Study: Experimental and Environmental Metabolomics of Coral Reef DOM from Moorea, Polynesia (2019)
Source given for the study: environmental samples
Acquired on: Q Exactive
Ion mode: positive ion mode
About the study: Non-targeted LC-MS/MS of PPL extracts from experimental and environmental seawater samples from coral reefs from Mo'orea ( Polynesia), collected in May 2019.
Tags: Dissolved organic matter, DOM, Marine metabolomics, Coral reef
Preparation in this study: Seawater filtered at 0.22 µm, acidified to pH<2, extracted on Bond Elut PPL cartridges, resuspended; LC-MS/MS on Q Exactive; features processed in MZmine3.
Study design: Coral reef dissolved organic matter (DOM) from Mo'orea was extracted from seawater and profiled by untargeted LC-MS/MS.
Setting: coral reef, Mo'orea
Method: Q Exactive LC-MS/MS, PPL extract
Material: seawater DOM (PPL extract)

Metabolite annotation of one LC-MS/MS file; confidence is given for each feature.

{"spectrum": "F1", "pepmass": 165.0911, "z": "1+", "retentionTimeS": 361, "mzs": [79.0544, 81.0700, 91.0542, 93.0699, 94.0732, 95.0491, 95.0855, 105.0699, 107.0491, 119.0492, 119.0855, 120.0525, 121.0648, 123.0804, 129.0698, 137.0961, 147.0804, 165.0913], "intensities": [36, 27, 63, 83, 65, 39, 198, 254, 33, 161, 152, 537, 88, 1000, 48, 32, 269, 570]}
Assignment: Composition C10H13O2+; not identified further. Estimated probability 1.00.
Assigned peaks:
91.0542 = C7H7+ (C3H6O2 lost)
93.0699 = C7H9+ (C3H4O2 lost)
95.0855 = C7H11+ (C3H2O2 lost)
105.0699 = C8H9+ (C2H4O2 lost)
119.0492 = C8H7O+ (C2H6O lost)
119.0855 = C9H11+ (CH2O2 lost)
121.0648 = C8H9O+ (C2H4O lost)
123.0804 = C8H11O+ (C2H2O lost)
129.0698 = C10H9+ (2 H2O lost)
147.0804 = C10H11O+ (H2O lost)
165.0913 = C10H13O2+ (precursor)

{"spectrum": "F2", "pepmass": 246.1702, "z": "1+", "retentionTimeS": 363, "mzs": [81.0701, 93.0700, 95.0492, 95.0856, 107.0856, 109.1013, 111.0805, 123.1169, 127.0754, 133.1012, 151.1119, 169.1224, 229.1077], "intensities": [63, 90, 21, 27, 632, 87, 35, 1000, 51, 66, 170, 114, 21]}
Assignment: Composition C12H24NO4+; not identified further. Estimated probability 1.00.
Assigned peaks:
81.0701 = C6H9+
93.0700 = C7H9+
107.0856 = C8H11+
109.1013 = C8H13+
123.1169 = C9H15+
127.0754 = C7H11O2+
133.1012 = C10H13+
151.1119 = C10H15O+ (C2H9NO3 lost)
169.1224 = C10H17O2+ (C2H7NO2 lost)

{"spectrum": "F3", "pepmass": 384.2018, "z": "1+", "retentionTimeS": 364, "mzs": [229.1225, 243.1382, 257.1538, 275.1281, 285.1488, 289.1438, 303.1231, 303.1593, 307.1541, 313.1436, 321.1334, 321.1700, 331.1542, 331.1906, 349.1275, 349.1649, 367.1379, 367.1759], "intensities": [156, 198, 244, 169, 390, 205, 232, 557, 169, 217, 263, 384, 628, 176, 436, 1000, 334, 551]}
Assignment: Ion C19H30NO7+, likely [M+NH4]+ of C19H26O7; structure open. Estimated probability 0.98.
Assigned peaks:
243.1382 = C16H19O2+
257.1538 = C17H21O2+
275.1281 = C16H19O4+
285.1488 = C18H21O3+ (CH9NO4 lost)
289.1438 = C17H21O4+ (C2H9NO3 lost)
303.1231 = C17H19O5+ (C2H11NO2 lost)
303.1593 = C18H23O4+ (CH7NO3 lost)
307.1541 = C17H23O5+ (C2H7NO2 lost)
313.1436 = C19H21O4+ (H9NO3 lost)
321.1334 = C17H21O6+ (C2H9NO lost)
321.1700 = C18H25O5+ (CH5NO2 lost)
331.1542 = C19H23O5+ (2 H2O + NH3 lost)
349.1649 = C19H25O6+ (H2O + NH3 lost)
367.1759 = C19H27O7+ (NH3 lost)

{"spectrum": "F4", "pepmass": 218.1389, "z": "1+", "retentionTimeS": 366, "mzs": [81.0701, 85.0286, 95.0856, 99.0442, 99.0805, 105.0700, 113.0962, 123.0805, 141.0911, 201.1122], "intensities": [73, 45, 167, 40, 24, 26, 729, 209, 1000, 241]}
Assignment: Composition C10H20NO4+; not identified further. Estimated probability 1.00.
Assigned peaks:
81.0701 = C6H9+
85.0286 = C4H5O2+
95.0856 = C7H11+
99.0442 = C5H7O2+
113.0962 = C7H13O+
123.0805 = C8H11O+ (C2H9NO3 lost)
141.0911 = C8H13O2+ (C2H7NO2 lost)
201.1122 = C10H17O4+ (NH3 lost)

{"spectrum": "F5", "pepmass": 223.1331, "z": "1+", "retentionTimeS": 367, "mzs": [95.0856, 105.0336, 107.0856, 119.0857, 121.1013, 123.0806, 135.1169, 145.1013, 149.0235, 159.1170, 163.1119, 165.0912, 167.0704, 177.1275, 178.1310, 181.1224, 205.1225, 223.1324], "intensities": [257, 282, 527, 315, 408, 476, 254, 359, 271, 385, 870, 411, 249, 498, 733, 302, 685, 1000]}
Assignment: Composition C13H19O3+; not identified further. Estimated probability 1.00.
Assigned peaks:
95.0856 = C7H11+
105.0336 = C7H5O+
107.0856 = C8H11+
119.0857 = C9H11+
121.1013 = C9H13+
123.0806 = C8H11O+
135.1169 = C10H15+ (C3H4O3 lost)
145.1013 = C11H13+ (C2H6O3 lost)
159.1170 = C12H15+ (CH2O2 + H2O lost)
163.1119 = C11H15O+ (C2H4O2 lost)
165.0912 = C10H13O2+ (C3H6O lost)
167.0704 = C9H11O3+ (C4H8 lost)
177.1275 = C12H17O+ (CH2O2 lost)
181.1224 = C11H17O2+ (C2H2O lost)
205.1225 = C13H17O2+ (H2O lost)
223.1324 = C13H19O3+ (precursor)

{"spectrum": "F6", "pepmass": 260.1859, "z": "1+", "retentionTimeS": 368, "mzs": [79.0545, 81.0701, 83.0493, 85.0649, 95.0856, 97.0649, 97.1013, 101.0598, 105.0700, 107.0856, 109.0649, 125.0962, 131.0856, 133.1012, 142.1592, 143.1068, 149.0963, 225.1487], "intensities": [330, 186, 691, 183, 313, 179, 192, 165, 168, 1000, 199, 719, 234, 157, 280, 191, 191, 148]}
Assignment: Composition C13H26NO4+; not identified further. Estimated probability 0.93.
Assigned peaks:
79.0545 = C6H7+
81.0701 = C6H9+
83.0493 = C5H7O+
85.0649 = C5H9O+
95.0856 = C7H11+
97.0649 = C6H9O+
97.1013 = C7H13+
101.0598 = C5H9O2+
105.0700 = C8H9+
107.0856 = C8H11+
109.0649 = C7H9O+
125.0962 = C8H13O+
131.0856 = C10H11+
133.1012 = C10H13+
143.1068 = C8H15O2+
149.0963 = C10H13O+
225.1487 = C13H21O3+ (H2O + NH3 lost)

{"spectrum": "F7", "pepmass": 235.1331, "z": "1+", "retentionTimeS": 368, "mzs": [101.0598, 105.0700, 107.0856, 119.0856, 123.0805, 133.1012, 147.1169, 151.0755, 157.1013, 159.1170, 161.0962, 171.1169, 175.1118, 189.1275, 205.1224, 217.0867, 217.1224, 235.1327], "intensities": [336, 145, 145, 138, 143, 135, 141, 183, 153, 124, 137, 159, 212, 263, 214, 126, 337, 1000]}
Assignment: Composition C14H19O3+; not identified further. Estimated probability 1.00.
Assigned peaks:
101.0598 = C5H9O2+
105.0700 = C8H9+
107.0856 = C8H11+
119.0856 = C9H11+
123.0805 = C8H11O+
133.1012 = C10H13+
147.1169 = C11H15+ (C3H4O3 lost)
151.0755 = C9H11O2+ (C5H8O lost)
157.1013 = C12H13+ (C2H6O3 lost)
159.1170 = C12H15+ (C2H4O3 lost)
161.0962 = C11H13O+ (C3H6O2 lost)
171.1169 = C13H15+ (CH2O2 + H2O lost)
175.1118 = C12H15O+ (C2H4O2 lost)
189.1275 = C13H17O+ (CH2O2 lost)
205.1224 = C13H17O2+ (CH2O lost)
217.1224 = C14H17O2+ (H2O lost)
235.1327 = C14H19O3+ (precursor)

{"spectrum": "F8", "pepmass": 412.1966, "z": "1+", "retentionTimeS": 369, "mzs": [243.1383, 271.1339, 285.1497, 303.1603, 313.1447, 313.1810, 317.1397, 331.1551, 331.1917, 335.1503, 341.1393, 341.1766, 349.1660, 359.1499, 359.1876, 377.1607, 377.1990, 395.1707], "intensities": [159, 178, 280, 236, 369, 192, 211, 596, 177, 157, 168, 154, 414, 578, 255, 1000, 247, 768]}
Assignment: Ion C20H30NO8+, likely [M+NH4]+ of C20H26O8; structure open. Estimated probability 0.98.
Assigned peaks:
243.1383 = C16H19O2+
271.1339 = C17H19O3+
331.1551 = C19H23O5+ (CH7NO3 lost)
341.1393 = C20H21O5+ (H9NO3 lost)
359.1499 = C20H23O6+ (2 H2O + NH3 lost)
377.1607 = C20H25O7+ (H2O + NH3 lost)
395.1707 = C20H27O8+ (NH3 lost)

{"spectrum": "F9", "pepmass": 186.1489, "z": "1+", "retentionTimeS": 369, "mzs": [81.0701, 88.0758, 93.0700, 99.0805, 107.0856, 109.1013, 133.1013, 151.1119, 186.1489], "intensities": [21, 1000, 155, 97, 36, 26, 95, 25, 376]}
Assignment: Composition C10H20NO2+; not identified further. Estimated probability 1.00.
Assigned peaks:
88.0758 = C4H10NO+ (C6H10O lost)
93.0700 = C7H9+ (C3H11NO2 lost)
99.0805 = C6H11O+ (C4H9NO lost)
133.1013 = C10H13+ (2 H2O + NH3 lost)
186.1489 = C10H20NO2+ (precursor)

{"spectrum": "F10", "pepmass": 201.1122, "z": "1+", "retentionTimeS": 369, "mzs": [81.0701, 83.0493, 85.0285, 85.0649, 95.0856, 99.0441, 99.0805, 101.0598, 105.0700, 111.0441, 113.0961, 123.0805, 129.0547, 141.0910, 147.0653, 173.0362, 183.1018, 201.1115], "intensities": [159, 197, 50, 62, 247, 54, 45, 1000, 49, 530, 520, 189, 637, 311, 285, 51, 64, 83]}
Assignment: Composition C10H17O4+; not identified further. Estimated probability 1.00. May be an in-source fragment of F4.
Assigned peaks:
81.0701 = C6H9+
83.0493 = C5H7O+
85.0285 = C4H5O2+
85.0649 = C5H9O+
95.0856 = C7H11+
99.0441 = C5H7O2+
99.0805 = C6H11O+
101.0598 = C5H9O2+
105.0700 = C8H9+ (C2H8O4 lost)
111.0441 = C6H7O2+ (C4H10O2 lost)
113.0961 = C7H13O+ (C3H4O3 lost)
123.0805 = C8H11O+ (C2H6O3 lost)
129.0547 = C6H9O3+ (C4H8O lost)
141.0910 = C8H13O2+ (C2H4O2 lost)
147.0653 = C6H11O4+ (C4H6 lost)
183.1018 = C10H15O3+ (H2O lost)
201.1115 = C10H17O4+ (precursor)

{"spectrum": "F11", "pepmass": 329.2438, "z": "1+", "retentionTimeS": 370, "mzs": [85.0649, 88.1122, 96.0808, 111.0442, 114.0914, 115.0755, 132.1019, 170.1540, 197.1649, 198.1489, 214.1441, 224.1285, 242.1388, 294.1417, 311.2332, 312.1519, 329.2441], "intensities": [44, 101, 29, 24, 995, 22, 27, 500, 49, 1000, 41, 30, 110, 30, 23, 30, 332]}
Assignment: Ion C17H33N2O4+, likely [M+H]+ of C17H32N2O4; structure open. Class: Fatty Acyls. Estimated probability 0.99.
Assigned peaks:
85.0649 = C5H9O+
88.1122 = C5H14N+
114.0914 = C6H12NO+
170.1540 = C10H20NO+
197.1649 = C11H21N2O+
198.1489 = C11H20NO2+
214.1441 = C11H20NO3+
242.1388 = C12H20NO4+ (C5H13N lost)
329.2441 = C17H33N2O4+ (precursor)
Structure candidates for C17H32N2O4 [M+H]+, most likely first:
CCCCCNC(=O)CCCCC(=O)NCCCCCC(=O)O (in silico), p=0.21
none of these, p=0.79

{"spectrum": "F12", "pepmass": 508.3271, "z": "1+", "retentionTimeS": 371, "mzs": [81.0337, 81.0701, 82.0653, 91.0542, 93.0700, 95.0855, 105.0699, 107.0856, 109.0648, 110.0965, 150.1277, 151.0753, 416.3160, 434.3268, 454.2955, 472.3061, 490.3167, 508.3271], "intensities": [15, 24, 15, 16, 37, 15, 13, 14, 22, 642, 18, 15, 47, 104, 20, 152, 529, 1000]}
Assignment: Composition C28H46NO7+; not identified further. Estimated probability 1.00.
Assigned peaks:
93.0700 = C7H9+
110.0965 = C7H12N+
416.3160 = C26H42NO3+ (C2H4O4 lost)
434.3268 = C26H44NO4+ (C2H2O3 lost)
472.3061 = C28H42NO5+ (2 H2O lost)
490.3167 = C28H44NO6+ (H2O lost)
508.3271 = C28H46NO7+ (precursor)
